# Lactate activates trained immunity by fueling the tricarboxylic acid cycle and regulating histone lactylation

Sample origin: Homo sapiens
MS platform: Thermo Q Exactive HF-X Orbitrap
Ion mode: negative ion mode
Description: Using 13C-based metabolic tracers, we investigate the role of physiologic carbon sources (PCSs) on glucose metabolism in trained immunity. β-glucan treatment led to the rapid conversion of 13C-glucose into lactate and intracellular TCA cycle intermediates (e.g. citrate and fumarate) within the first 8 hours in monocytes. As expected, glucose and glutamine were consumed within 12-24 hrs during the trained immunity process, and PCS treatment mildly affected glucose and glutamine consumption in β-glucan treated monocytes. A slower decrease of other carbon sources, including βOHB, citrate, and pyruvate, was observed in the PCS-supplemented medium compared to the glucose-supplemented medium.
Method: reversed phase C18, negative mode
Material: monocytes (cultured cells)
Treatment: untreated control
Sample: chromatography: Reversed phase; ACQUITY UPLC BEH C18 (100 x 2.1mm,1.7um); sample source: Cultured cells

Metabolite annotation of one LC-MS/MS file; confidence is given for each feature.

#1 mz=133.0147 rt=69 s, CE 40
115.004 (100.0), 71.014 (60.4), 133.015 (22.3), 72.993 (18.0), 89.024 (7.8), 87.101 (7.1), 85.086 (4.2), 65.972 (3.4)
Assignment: The ion is C4H5O5-. (p = 0.92).
Peak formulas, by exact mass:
133.015: C4H5O5- precursor
115.004: C4H3O4- (loss of H2O)
89.024: C3H5O3- (loss of CO2)
72.993: C2HO3- (loss of C2H4O2)
71.014: C3H3O2- (loss of CH2O3)

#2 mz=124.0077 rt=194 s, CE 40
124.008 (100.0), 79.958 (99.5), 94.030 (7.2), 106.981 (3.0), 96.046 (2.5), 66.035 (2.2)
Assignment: [M-H]- of C2H7NO3S: Taurine, NCCS(=O)(=O)O, or an isomer much like it. Likely class: Organic sulfonic acids and derivatives. (p = 0.95).
Chance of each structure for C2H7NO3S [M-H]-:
Taurine, NCCS(=O)(=O)O, p=0.48
none of these, p=0.52

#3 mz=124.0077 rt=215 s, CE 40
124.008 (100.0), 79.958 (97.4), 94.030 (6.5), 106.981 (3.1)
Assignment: [M-H]- of C2H7NO3S: Taurine, NCCS(=O)(=O)O, or an isomer much like it. Likely class: Organic sulfonic acids and derivatives. (p = 0.95).
Chance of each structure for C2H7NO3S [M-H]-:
Taurine, NCCS(=O)(=O)O, p=0.48
none of these, p=0.52

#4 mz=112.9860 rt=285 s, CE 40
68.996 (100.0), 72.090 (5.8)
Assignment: Ion C2F3O2-, likely [M-H]- of C2HF3O2; structure open. Likely class: Carboxylic acids and derivatives. (p = 0.98).
Peak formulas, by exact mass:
68.996: CF3- (loss of CO2)
Chance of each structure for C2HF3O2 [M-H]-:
Trifluoroacetic acid, O=C(O)C(F)(F)F, p=0.47
2,2-difluoro-2-hydroxyacetyl fluoride, O=C(F)C(O)(F)F, p=0.08
none of these, p=0.45
